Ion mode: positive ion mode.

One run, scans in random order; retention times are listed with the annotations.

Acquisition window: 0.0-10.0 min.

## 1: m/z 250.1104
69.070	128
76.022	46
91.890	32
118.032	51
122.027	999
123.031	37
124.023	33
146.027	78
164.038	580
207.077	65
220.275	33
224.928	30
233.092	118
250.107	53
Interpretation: Ion C10H20NO4S+, likely [M+H]+ of C10H19NO4S; structure open. Class: Carboxylic acids and derivatives. tR 1.8 min.
Assigned peaks: 69.070 C5H9+; 76.022 C2H6NS+; 118.032 C4H8NOS+; 122.027 C3H8NO2S+; 146.027 C5H8NO2S+; 164.038 C5H10NO3S+ (loss of C5H10O)
Ranked candidates for C10H19NO4S [M+H]+: N-acetylfelinine*, CC(=O)NC(CSC(C)(C)CCO)C(=O)O, p=0.17; CC(=O)NC(CSCCC(C)(C)O)C(=O)O, p=0.04; something else, p=0.79

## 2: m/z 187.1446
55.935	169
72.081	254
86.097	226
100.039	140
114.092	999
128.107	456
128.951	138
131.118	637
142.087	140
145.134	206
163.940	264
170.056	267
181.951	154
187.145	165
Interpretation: Ion C9H19N2O2+, likely [M+H]+ of C9H18N2O2; structure open. Class: Carboxylic acids and derivatives. tR 0.7 min.
Assigned peaks: 72.081 C4H10N+; 86.097 C5H12N+; 100.039 C4H6NO2+ (loss of C5H13N); 114.092 C6H12NO+ (loss of C3H7NO); 128.107 C7H14NO+ (loss of C2H5NO); 131.118 C6H15N2O+ (loss of C3H4O); 142.087 C7H12NO2+ (loss of C2H7N); 145.134 C7H17N2O+ (loss of C2H2O); 187.145 precursor
Ranked candidates for C9H18N2O2 [M+H]+: N-(4-acetamidobutyl)propanamide, CCC(=O)NCCCCNC(C)=O (in silico), p=0.21; something else, p=0.79

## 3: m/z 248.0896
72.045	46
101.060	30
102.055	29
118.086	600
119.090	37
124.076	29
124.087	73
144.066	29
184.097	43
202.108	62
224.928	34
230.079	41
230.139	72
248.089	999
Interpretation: Ion C11H15NNaO4+, likely [M+Na]+ of C11H15NO4; structure open. This ion alone may not settle the call. tR 2.5 min.
Assigned peaks: 72.045 C3H6NO+; 101.060 C5H9O2+; 102.055 C4H8NO2+; 118.086 C5H12NO2+; 124.076 C7H10NO+; 144.066 C6H10NO3+; 184.097 C9H14NO3+ (loss of C2HNaO); 230.079 C11H13NNaO3+ (loss of H2O); 248.089 precursor

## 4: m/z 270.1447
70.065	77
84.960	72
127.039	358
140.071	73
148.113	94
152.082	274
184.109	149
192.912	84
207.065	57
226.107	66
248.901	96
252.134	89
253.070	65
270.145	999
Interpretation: Ion formula probably C12H20N3O4+. tR 0.7 min.
Assigned peaks: 70.065 C4H8N+; 127.039 C6H7O3+; 140.071 C7H10NO2+; 148.113 C10H14N+; 152.082 C7H10N3O+; 184.109 C8H14N3O2+ (loss of C4H6O2); 226.107 C11H16NO4+ (loss of CH4N2); 252.134 C12H18N3O3+ (loss of H2O); 270.145 precursor

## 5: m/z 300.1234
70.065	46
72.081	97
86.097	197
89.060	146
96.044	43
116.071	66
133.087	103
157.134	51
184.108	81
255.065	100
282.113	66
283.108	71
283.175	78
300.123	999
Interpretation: Ion formula probably C17H18NO4+. tR 2.3 min.
Assigned peaks: 70.065 C4H8N+; 72.081 C4H10N+; 86.097 C5H12N+; 96.044 C5H6NO+; 116.071 C5H10NO2+; 255.065 C15H11O4+ (loss of C2H7N); 282.113 C17H16NO3+ (loss of H2O); 300.123 precursor

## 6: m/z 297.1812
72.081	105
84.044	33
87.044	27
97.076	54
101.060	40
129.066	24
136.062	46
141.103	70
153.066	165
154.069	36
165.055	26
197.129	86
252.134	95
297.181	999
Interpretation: Ion formula C15H25N2O4+; adduct and structure open. tR 1.4 min.
Assigned peaks: 72.081 C4H10N+; 84.044 C4H6NO+; 87.044 C4H7O2+; 97.076 C5H9N2+; 101.060 C5H9O2+; 129.066 C5H9N2O2+; 141.103 C7H13N2O+; 153.066 C7H9N2O2+; 165.055 C9H9O3+; 197.129 C10H17N2O2+; 297.181 precursor

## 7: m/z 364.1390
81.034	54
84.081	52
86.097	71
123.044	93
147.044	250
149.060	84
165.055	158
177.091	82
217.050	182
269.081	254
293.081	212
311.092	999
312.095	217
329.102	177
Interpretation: Ion C18H22NO7+, likely [M+NH4]+ of C18H18O7; structure open. tR 2.9 min.
Assigned peaks: 81.034 C5H5O+; 123.044 C7H7O2+; 147.044 C9H7O2+; 149.060 C9H9O2+; 165.055 C9H9O3+; 177.091 C11H13O2+; 217.050 C12H9O4+; 269.081 C16H13O4+ (loss of C2H9NO3); 293.081 C18H13O4+ (loss of H9NO3); 311.092 C18H15O5+ (loss of 2 H2O + NH3); 329.102 C18H17O6+ (loss of H2O + NH3)

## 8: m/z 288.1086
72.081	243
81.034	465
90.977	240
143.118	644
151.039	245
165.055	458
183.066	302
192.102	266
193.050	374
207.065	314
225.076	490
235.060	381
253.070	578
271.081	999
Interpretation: Ion formula C12H18NO7+; adduct and structure open. tR 0.9 min.
Assigned peaks: 81.034 C5H5O+; 151.039 C8H7O3+; 165.055 C9H9O3+; 183.066 C9H11O4+; 192.102 C11H14NO2+ (loss of CH4O5); 193.050 C10H9O4+ (loss of C2H9NO3); 207.065 C11H11O4+ (loss of CH7NO3); 225.076 C11H13O5+ (loss of CH5NO2); 235.060 C12H11O5+ (loss of 2 H2O + NH3); 253.070 C12H13O6+ (loss of H2O + NH3); 271.081 C12H15O7+ (loss of NH3)

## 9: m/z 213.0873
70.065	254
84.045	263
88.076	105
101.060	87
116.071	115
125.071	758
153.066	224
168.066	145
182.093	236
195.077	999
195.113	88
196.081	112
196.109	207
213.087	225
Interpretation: Ion C9H13N2O4+, likely [M+H]+ of C9H12N2O4; structure open. tR 0.4 min.
Assigned peaks: 70.065 C4H8N+; 84.045 C4H6NO+; 88.076 C4H10NO+; 101.060 C5H9O2+; 116.071 C5H10NO2+ (loss of C4H3NO2); 125.071 C6H9N2O+ (loss of C3H4O3); 153.066 C7H9N2O2+ (loss of C2H4O2); 168.066 C8H10NO3+ (loss of CH3NO); 195.077 C9H11N2O3+ (loss of H2O); 213.087 precursor
Ranked candidates for C9H12N2O4 [M+H]+: O=C(O)CC1NC(=O)C2CCCN2C1=O, p=0.12; something else, p=0.88

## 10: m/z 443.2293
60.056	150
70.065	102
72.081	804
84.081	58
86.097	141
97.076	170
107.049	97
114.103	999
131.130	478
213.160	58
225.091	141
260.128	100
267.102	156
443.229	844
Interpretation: Ion C23H31N4O5+, likely [M+H]+ of C23H30N4O5; structure open. tR 2.9 min.
Assigned peaks: 70.065 C4H8N+; 72.081 C4H10N+; 84.081 C5H10N+; 86.097 C5H12N+; 97.076 C5H9N2+; 107.049 C7H7O+; 114.103 C5H12N3+; 131.130 C5H15N4+; 213.160 C11H21N2O2+; 225.091 C15H13O2+; 260.128 C15H18NO3+; 267.102 C17H15O3+; 443.229 precursor

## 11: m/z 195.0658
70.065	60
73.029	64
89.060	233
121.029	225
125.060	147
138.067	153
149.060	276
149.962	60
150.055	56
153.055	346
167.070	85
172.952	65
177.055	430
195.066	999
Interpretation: Best formula C10H10O4 as [M+H]+; not identified further. tR 1.0 min.
Assigned peaks: 73.029 C3H5O2+; 121.029 C7H5O2+ (loss of C3H6O2); 125.060 C7H9O2+ (loss of C3H2O2); 149.060 C9H9O2+ (loss of CH2O2); 153.055 C8H9O3+ (loss of C2H2O); 167.070 C9H11O3+ (loss of CO); 177.055 C10H9O3+ (loss of H2O); 195.066 precursor

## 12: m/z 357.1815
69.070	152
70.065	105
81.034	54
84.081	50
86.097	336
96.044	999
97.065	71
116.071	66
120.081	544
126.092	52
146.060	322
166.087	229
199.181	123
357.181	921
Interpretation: Ion C20H25N2O4+, likely [M+H]+ of C20H24N2O4; structure open. Class: Carboxylic acids and derivatives. tR 2.8 min.
Assigned peaks: 69.070 C5H9+; 70.065 C4H8N+; 81.034 C5H5O+; 84.081 C5H10N+; 86.097 C5H12N+; 96.044 C5H6NO+; 97.065 C6H9O+; 116.071 C5H10NO2+; 120.081 C8H10N+; 126.092 C7H12NO+; 146.060 C9H8NO+; 166.087 C9H12NO2+; 357.181 precursor

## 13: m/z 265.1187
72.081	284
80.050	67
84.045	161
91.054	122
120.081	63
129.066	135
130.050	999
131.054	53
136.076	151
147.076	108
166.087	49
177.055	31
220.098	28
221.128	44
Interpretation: [M+H]+ of C13H16N2O4. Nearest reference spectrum Phenylacetylglutamine, NC(=O)CCC(NC(=O)Cc1ccccc1)C(=O)O; the fit is partial, so an isomer is as likely. Belongs to Organic acids and derivatives / Carboxylic acids and derivatives. tR 2.0 min.
Assigned peaks: 84.045 C4H6NO+; 91.054 C7H7+; 129.066 C5H9N2O2+; 130.050 C5H8NO3+; 136.076 C8H10NO+; 147.076 C5H11N2O3+; 220.098 C12H14NO3+ (loss of CH3NO)

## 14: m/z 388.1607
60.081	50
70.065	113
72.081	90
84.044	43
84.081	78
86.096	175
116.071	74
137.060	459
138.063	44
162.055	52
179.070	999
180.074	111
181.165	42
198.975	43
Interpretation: Ion C17H26NO9+, likely [M+NH4]+ of C17H22O9; structure open. Class: Organooxygen compounds. tR 2.2 min.
Assigned peaks: 137.060 C8H9O2+; 162.055 C9H8NO2+; 179.070 C10H11O3+

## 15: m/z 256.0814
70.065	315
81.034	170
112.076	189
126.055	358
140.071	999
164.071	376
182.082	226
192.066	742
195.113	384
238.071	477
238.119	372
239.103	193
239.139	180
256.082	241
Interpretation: Ion C11H14NO6+, likely [M+H]+ of C11H13NO6; structure open. tR 0.5 min.
Assigned peaks: 70.065 C4H8N+; 81.034 C5H5O+; 112.076 C6H10NO+; 126.055 C6H8NO2+; 140.071 C7H10NO2+; 164.071 C9H10NO2+ (loss of C2H4O4); 182.082 C9H12NO3+ (loss of C2H2O3); 192.066 C10H10NO3+ (loss of CH2O2 + H2O); 238.071 C11H12NO5+ (loss of H2O); 256.082 precursor
Ranked candidates for C11H13NO6 [M+H]+: 2-(3,4-dimethyl-2,5-dioxopyrrol-1-yl)pentanedioic acid, CC1=C(C)C(=O)N(C(CCC(=O)O)C(=O)O)C1=O, p=0.18; something else, p=0.82

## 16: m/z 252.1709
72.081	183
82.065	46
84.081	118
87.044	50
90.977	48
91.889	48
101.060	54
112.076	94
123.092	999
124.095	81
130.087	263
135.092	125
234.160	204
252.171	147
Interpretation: Ion formula C13H22N3O2+; adduct and structure open. tR 1.3 min.
Assigned peaks: 72.081 C4H10N+; 82.065 C5H8N+; 84.081 C5H10N+; 87.044 C4H7O2+; 101.060 C5H9O2+; 112.076 C6H10NO+; 123.092 C7H11N2+; 130.087 C6H12NO2+; 135.092 C8H11N2+; 234.160 C13H20N3O+ (loss of H2O); 252.171 precursor

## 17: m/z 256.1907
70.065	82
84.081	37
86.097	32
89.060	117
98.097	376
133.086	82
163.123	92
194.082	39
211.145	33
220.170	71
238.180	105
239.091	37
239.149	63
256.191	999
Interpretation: Ion formula C14H26NO3+; adduct and structure open. tR 2.1 min.
Assigned peaks: 70.065 C4H8N+; 84.081 C5H10N+; 86.097 C5H12N+; 98.097 C6H12N+; 220.170 C14H22NO+ (loss of 2 H2O); 238.180 C14H24NO2+ (loss of H2O); 256.191 precursor

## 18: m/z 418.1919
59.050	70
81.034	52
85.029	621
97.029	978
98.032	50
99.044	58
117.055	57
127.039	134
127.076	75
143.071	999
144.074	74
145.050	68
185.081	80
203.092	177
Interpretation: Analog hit: Palatinose | OCC1OC(OCC2OC(O)(CO)C(O)C2O)C(O)C(O)C1O | [M+NH4]+ | delta +58.0419 | +C3H6O. So [M+NH4]+ of C15H28O12. Treat the relationship as a lead only. tR 0.3 min.
Assigned peaks: 81.034 C5H5O+; 85.029 C4H5O2+; 97.029 C5H5O2+; 99.044 C5H7O2+; 127.039 C6H7O3+; 127.076 C7H11O2+; 143.071 C7H11O3+; 145.050 C6H9O4+; 185.081 C9H13O4+; 203.092 C9H15O5+

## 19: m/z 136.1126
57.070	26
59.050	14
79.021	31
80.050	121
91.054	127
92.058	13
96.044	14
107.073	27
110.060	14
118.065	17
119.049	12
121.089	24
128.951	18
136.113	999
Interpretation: Ion formula C9H14N+; adduct and structure open. tR 0.5 min.
Assigned peaks: 57.070 C4H9+ (loss of C5H5N); 80.050 C5H6N+ (loss of C4H8); 91.054 C7H7+ (loss of C2H7N); 107.073 C7H9N+•; 121.089 C8H11N+•; 136.113 precursor

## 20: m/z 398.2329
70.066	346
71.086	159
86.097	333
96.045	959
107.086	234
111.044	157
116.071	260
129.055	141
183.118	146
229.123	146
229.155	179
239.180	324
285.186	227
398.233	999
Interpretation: Ion formula probably C24H32NO4+. tR 2.7 min.
Assigned peaks: 70.066 C4H8N+; 71.086 C5H11+; 86.097 C5H12N+; 96.045 C5H6NO+; 107.086 C8H11+; 111.044 C6H7O2+; 116.071 C5H10NO2+; 129.055 C6H9O3+; 183.118 C14H15+; 229.123 C15H17O2+; 239.180 C18H23+; 285.186 C19H25O2+; 398.233 precursor

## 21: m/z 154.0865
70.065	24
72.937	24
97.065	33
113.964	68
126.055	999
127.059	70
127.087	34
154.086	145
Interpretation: Ion formula C8H12NO2+; adduct and structure open. tR 0.5 min.
Assigned peaks: 126.055 C6H8NO2+ (loss of C2H4); 154.086 precursor

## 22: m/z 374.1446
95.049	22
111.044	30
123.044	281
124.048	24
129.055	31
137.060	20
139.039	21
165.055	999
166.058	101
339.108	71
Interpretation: Ion C16H24NO9+, likely [M+NH4]+ of C16H20O9; structure open. Class: Organooxygen compounds. tR 0.9 min.
Assigned peaks: 123.044 C7H7O2+; 165.055 C9H9O3+; 339.108 C16H19O8+ (loss of H2O + NH3)

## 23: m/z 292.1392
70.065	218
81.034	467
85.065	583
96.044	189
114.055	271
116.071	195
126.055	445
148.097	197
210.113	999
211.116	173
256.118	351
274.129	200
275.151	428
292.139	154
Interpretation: Ion C12H22NO7+, likely [M+H]+ of C12H21NO7; structure open. tR 0.7 min.
Assigned peaks: 70.065 C4H8N+; 81.034 C5H5O+; 85.065 C5H9O+; 96.044 C5H6NO+; 114.055 C5H8NO2+; 116.071 C5H10NO2+; 126.055 C6H8NO2+; 148.097 C6H14NO3+; 210.113 C11H16NO3+ (loss of CH6O4); 256.118 C12H18NO5+ (loss of 2 H2O); 274.129 C12H20NO6+ (loss of H2O); 292.139 precursor

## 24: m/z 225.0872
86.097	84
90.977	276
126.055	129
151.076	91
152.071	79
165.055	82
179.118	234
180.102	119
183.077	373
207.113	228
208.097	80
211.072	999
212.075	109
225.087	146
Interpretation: Ion C10H13N2O4+, likely [M+H]+ of C10H12N2O4; structure open. tR 2.2 min.
Assigned peaks: 126.055 C6H8NO2+ (loss of C4H5NO2); 151.076 C9H11O2+ (loss of CH2N2O2); 152.071 C8H10NO2+ (loss of C2H3NO2); 165.055 C9H9O3+ (loss of CH4N2O); 183.077 C8H11N2O3+ (loss of C2H2O); 211.072 C9H11N2O4+ (loss of CH2); 225.087 precursor

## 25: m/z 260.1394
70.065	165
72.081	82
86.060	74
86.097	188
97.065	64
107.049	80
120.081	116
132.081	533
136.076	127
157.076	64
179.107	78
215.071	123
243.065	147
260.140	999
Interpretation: Ion formula probably C14H18N3O2+. tR 2.8 min.
Assigned peaks: 70.065 C4H8N+; 72.081 C4H10N+; 86.060 C4H8NO+; 86.097 C5H12N+; 97.065 C6H9O+; 107.049 C7H7O+; 120.081 C8H10N+; 132.081 C9H10N+; 136.076 C8H10NO+; 157.076 C10H9N2+; 179.107 C11H15O2+ (loss of C3H3N3); 260.140 precursor

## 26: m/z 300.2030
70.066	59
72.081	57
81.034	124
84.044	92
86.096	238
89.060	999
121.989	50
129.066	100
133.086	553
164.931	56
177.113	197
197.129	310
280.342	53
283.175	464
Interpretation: Ion formula C12H30NO7+; adduct and structure open. tR 1.8 min.
Assigned peaks: 81.034 C5H5O+; 89.060 C4H9O2+; 133.086 C6H13O3+; 283.175 C12H27O7+ (loss of NH3)

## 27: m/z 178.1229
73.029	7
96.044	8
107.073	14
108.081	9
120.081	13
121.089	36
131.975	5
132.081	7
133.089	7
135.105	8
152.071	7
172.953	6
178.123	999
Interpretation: Ion formula C11H16NO+; adduct and structure open. tR 0.5 min.
Assigned peaks: 96.044 C5H6NO+ (loss of C6H10); 107.073 C7H9N+•; 108.081 C7H10N+ (loss of C4H6O); 120.081 C8H10N+ (loss of C3H6O); 121.089 C8H11N+•; 132.081 C9H10N+ (loss of C2H6O); 133.089 C9H11N+•; 135.105 C9H13N+•; 178.123 precursor

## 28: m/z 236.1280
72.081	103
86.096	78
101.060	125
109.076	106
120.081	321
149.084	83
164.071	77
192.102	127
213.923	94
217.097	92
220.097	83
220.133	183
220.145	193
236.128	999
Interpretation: Ion C13H18NO3+, likely [M+H]+ of C13H17NO3; structure open. tR 0.6 min.
Assigned peaks: 72.081 C4H10N+; 86.096 C5H12N+; 101.060 C5H9O2+; 120.081 C8H10N+; 149.084 C9H11NO+•; 164.071 C9H10NO2+ (loss of C4H8O); 192.102 C11H14NO2+ (loss of C2H4O); 220.097 C12H14NO3+ (loss of CH4); 236.128 precursor
